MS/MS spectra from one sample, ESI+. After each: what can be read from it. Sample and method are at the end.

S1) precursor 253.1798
79.0544; 70 (C6H7+)
81.0337; 63 (C5H5O+)
81.0701; 62 (C6H9+)
91.0542; 68 (C7H7+)
93.0699; 66 (C7H9+)
95.0856; 105 (C7H11+)
99.0805; 265 (C6H11O+)
105.0700; 96 (C8H9+)
119.0856; 196 (C9H11+)
123.0805; 131 (C8H11O+)
133.1012; 128 (C10H13+)
137.0961; 132 (C9H13O+)
141.0910; 57 (C8H13O2+)
143.0857; 61
147.1169; 78 (C11H15+)
157.1013; 89 (C12H13+ (loss of C3H12O3))
159.1169; 250 (C12H15+ (loss of C3H10O3))
161.0962; 58
173.1326; 188 (C13H17+ (loss of C2H8O3))
175.1482; 114 (C13H19+ (loss of C2H6O3))
177.1275; 671 (C12H17O+ (loss of C3H8O2))
179.1431; 61 (C12H19O+ (loss of C3H6O2))
193.1588; 478 (C13H21O+ (loss of C2H4O2))
199.1482; 113 (C15H19+ (loss of 3 H2O))
217.1589; 88 (C15H21O+ (loss of 2 H2O))
221.1538; 999 (C14H21O2+ (loss of CH4O))
235.1693; 61 (C15H23O2+ (loss of H2O))
253.1795; 111 (precursor)
Annotation: Ion formula C15H25O3+; adduct and structure open. Confidence 1.00. Eluted at 7.9 min.

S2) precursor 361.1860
81.0703; 42 (C6H9+)
83.0493; 125 (C5H7O+)
93.0700; 40 (C7H9+)
95.0855; 41 (C7H11+)
97.0649; 95 (C6H9O+)
101.0598; 177 (C5H9O2+)
107.0854; 40
111.0441; 919 (C6H7O2+)
115.0755; 409 (C6H11O2+)
119.0857; 55 (C9H11+)
129.0183; 66 (C5H5O4+)
129.0547; 666 (C6H9O3+)
131.0854; 45 (C10H11+)
143.0704; 722 (C7H11O3+)
145.1013; 54 (C11H13+)
147.0653; 214 (C6H11O4+)
161.0811; 999 (C7H13O4+)
165.0915; 51 (C10H13O2+)
183.1017; 217 (C10H15O3+)
201.1122; 359 (C10H17O4+)
215.1280; 982 (C11H19O4+)
227.1199; 117
255.1123; 67
269.1262; 40
297.1222; 78
301.1536; 99
329.1461; 48
343.1891; 50
Annotation: Ion C17H29O8+, likely [M+H]+ of C17H28O8; structure open. Confidence 0.96. Eluted at 8.0 min.

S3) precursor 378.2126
81.0701; 89 (C6H9+)
83.0493; 87 (C5H7O+)
97.0649; 78 (C6H9O+)
98.0965; 999
101.0598; 126 (C5H9O2+)
107.0855; 67 (C8H11+)
111.0441; 577 (C6H7O2+)
112.0474; 269
115.0754; 234 (C6H11O2+)
116.0788; 108
129.0546; 387 (C6H9O3+)
130.0581; 183
143.0704; 428 (C7H11O3+)
144.0737; 286
147.0653; 119 (C6H11O4+)
148.0686; 71
161.0810; 735 (C7H13O4+)
162.0843; 510
183.1019; 82 (C10H15O3+)
184.1051; 114
201.1121; 213 (C10H17O4+)
202.1156; 311
215.1278; 527 (C11H19O4+)
216.1315; 865
307.1504; 134
343.1267; 138
361.2002; 65
362.1935; 67
Annotation: Ion formula C17H32NO8+; adduct and structure open. Confidence 0.99. Eluted at 8.0 min.

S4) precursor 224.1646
136.0758; 18
148.0755; 14
150.0910; 30 (C9H12NO+ (loss of C4H10O))
152.1071; 38 (C9H14NO+ (loss of C4H8O))
163.0993; 34
164.1070; 220 (C10H14NO+ (loss of C3H8O))
178.1227; 40 (C11H16NO+ (loss of C2H6O))
180.1382; 16
181.0804; 21
206.1541; 671 (C13H20NO+ (loss of H2O))
224.1647; 999 (precursor)
Annotation: Ion C13H22NO2+, likely [M+H]+ of C13H21NO2; structure open. Confidence 0.85. Eluted at 8.0 min.

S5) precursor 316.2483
85.0285; 999 (C4H5O2+)
144.1020; 28
155.1431; 49 (C10H19O+)
257.1747; 109 (C14H25O4+ (loss of C3H9N))
316.2480; 491 (precursor)
Annotation: acylcarnitine; CAR 10:0; C17H33NO4; [M+H]+. Eluted at 8.0 min.

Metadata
Source given for the study: environmental samples
MS platform: Q Exactive
This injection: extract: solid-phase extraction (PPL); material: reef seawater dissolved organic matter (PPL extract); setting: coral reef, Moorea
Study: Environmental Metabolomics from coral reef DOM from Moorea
